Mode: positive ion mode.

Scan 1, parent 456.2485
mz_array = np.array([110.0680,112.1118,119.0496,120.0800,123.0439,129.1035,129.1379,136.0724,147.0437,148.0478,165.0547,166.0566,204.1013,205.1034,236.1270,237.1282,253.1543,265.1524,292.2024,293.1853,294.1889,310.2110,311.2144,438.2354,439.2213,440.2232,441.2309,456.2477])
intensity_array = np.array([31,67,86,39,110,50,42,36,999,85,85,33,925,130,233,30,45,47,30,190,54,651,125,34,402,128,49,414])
Peaks explained: 310.2110 C16H28N3O3+, 204.1013 C12H14NO2+, 147.0437 C9H7O2+. Composition C25H34N3O5+; not identified further. Likely class: Cinnamic acids and derivatives. Confidence 1.00. It comes off at 3.7 min.

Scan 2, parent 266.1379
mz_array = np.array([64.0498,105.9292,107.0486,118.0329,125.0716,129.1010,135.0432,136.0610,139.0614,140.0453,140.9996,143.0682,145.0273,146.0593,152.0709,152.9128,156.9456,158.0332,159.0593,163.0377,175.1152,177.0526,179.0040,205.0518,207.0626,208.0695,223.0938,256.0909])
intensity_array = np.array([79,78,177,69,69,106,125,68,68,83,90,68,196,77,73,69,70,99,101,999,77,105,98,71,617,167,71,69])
Composition C14H20NO4+; not identified further. Confidence 0.98. It comes off at 1.2 min.

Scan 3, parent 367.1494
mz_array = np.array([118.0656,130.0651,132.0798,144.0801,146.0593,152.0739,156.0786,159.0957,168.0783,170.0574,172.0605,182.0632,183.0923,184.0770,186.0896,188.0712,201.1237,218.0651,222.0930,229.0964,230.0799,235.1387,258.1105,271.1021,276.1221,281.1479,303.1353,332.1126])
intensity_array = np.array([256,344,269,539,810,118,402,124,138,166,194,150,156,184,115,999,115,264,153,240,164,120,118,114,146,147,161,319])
Fragment formulas: 188.0712 C11H10NO2+, 146.0593 C9H8NO+, 144.0801 C10H10N+, 130.0651 C9H8N+. Tentative: 1-beta-D-Glucopyranosyl-L-tryptophan (C17H22N2O7, [M+H]+), c1cccc2c1c(CC(N)C(=O)O)cn2C1OC(CO)C(O)C(O)C1O, or a close isomer. Class: Nucleosides, nucleotides, and analogues > Nucleoside and nucleotide analogues. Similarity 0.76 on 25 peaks. It comes off at 0.8 min.

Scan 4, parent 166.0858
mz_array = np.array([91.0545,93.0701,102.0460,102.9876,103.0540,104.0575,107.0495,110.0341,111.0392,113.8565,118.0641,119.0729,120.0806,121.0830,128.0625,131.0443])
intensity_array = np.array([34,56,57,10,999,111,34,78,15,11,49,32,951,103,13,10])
Peaks explained: 120.0806 C8H10N+, 103.0540 C8H7+. Composition C9H12NO2+; not identified further. Likely class: Carboxylic acids and derivatives. Confidence 1.00. It comes off at 0.6 min.

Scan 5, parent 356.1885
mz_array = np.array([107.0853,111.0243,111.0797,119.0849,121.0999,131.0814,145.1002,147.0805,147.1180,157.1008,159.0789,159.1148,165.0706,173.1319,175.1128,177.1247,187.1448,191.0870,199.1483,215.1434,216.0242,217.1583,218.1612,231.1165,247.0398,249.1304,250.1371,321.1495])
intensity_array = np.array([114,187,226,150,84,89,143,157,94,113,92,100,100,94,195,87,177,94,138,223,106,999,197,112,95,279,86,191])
Fragments: 249.1304 C15H21OS+, 217.1583 C15H21O+. Composition C18H30NO4S+; not identified further. Confidence 0.93. It comes off at 3.7 min.

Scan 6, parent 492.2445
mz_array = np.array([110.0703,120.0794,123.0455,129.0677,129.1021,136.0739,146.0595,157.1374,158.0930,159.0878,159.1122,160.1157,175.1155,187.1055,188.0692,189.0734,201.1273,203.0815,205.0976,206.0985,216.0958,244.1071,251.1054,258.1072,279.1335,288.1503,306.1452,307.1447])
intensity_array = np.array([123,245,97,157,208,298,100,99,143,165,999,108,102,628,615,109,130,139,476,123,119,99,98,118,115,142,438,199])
Fragments: 205.0976 C11H13N2O2+, 188.0692 C11H10NO2+, 159.1122 C7H15N2O2+, 120.0794 C8H10N+. Ion C23H34N5O7+, likely [M+H]+ of C23H33N5O7; structure open. Confidence 0.92. It comes off at 3.7 min.
Ranked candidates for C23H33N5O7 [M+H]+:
0.21 CC(C)C(NC(=O)C(N)CO)C(=O)NC(C(=O)NC(Cc1c[nH]c2ccccc12)C(=O)O)C(C)O (in silico)
0.79 something else

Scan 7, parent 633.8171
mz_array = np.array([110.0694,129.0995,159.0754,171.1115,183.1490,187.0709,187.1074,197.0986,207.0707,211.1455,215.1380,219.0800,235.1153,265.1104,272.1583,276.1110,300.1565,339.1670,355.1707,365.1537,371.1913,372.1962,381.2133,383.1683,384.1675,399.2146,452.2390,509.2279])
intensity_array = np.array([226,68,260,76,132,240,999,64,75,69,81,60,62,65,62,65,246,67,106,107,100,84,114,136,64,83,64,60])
No annotation. It comes off at 3.5 min.

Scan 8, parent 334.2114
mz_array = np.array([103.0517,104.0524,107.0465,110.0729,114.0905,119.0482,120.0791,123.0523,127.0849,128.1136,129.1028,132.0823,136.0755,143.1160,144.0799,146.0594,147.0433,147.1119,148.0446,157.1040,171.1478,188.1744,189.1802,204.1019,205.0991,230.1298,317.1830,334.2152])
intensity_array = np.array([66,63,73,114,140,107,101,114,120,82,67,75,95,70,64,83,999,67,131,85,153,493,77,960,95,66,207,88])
Assigned ions: 317.1830 C18H25N2O3+, 204.1019 C12H14NO2+, 188.1744 C9H22N3O+, 171.1478 C9H19N2O+, 147.0433 C9H7O2+, 114.0905 C6H12NO+. Ion C18H28N3O3+, likely [M+H]+ of C18H27N3O3; structure open. Confidence 0.95. It comes off at 2.9 min.
Ranked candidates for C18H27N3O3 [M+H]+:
0.10 CC(=O)NCCCNCCCCNC(=O)C=Cc1ccc(O)cc1 (in silico)
0.09 CC(=O)NCCCCNCCCNC(=O)C=Cc1ccc(O)cc1 (in silico)
0.81 something else

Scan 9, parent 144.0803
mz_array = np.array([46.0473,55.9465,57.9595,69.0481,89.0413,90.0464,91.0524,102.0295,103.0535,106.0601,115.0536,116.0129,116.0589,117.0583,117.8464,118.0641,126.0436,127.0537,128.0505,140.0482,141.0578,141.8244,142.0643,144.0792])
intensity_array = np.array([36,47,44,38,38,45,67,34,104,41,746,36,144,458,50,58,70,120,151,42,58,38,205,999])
Fragment formulas: 127.0537 C10H7+, 115.0536 C9H7+, 103.0535 C8H7+. Composition C10H10N+; not identified further. Likely class: Indoles and derivatives. Confidence 1.00. It comes off at 1.4 min.

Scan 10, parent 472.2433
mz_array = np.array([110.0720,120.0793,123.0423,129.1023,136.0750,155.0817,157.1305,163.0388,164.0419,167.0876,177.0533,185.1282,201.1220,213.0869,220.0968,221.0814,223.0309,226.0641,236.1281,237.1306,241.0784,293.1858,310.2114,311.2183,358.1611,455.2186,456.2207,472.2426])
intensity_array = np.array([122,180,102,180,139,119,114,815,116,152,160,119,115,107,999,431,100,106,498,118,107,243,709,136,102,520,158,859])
Fragment formulas: 310.2114 C16H28N3O3+, 220.0968 C12H14NO3+, 163.0388 C9H7O3+. Ion C25H34N3O6+, likely [M+H]+ of C25H33N3O6; structure open. Confidence 0.94. It comes off at 3.4 min.
Ranked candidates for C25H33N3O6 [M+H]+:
0.44 O=C(C=Cc1ccc(O)c(O)c1)NCCCNCCCCNC(=O)CCc1ccc(O)c(O)c1
0.11 NCCCNCCCCN(C(=O)C=Cc1ccc(O)c(O)c1)C(=O)CCc1ccc(O)c(O)c1
0.04 NCCCN(CCCCNC(=O)CCc1ccc(O)c(O)c1)C(=O)C=Cc1ccc(O)c(O)c1 (in silico)
0.41 something else

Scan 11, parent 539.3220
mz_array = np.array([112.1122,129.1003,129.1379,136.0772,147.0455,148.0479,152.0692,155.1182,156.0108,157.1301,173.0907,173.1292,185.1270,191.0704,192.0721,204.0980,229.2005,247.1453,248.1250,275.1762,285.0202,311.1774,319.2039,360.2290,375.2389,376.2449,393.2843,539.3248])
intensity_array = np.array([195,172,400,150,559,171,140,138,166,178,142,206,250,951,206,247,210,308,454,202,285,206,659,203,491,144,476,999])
Assigned ions: 393.2843 C21H37N4O3+, 319.2039 C23H27O+, 191.0704 C11H11O3+, 129.1379 C7H17N2+. Ion C30H43N4O5+, likely [M+H]+ of C30H42N4O5; structure open. Confidence 0.93. It comes off at 3.6 min.
Ranked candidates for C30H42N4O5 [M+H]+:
0.13 COc1ccc(C=CC(=O)N2CCCCNCCCNC(c3ccc(O)cc3)CC(=O)NCCC2)cc1OC (in silico)
0.87 something else

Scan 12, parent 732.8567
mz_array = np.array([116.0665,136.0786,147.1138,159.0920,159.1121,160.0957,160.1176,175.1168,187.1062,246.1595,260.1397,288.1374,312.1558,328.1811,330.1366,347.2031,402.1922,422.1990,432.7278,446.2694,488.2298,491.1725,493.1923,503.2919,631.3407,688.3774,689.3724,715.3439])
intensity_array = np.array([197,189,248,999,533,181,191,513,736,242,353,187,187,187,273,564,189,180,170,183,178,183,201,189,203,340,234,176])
No confident match or formula. It comes off at 3.5 min.

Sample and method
Organisms in the study include: Homo sapiens, Rattus norvegicus
Mass spectrometer: maXis
Preparation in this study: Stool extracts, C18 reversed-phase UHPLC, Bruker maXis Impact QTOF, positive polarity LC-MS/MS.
Material: stool
Method: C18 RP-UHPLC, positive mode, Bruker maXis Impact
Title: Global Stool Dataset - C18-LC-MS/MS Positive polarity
Keywords: Stool
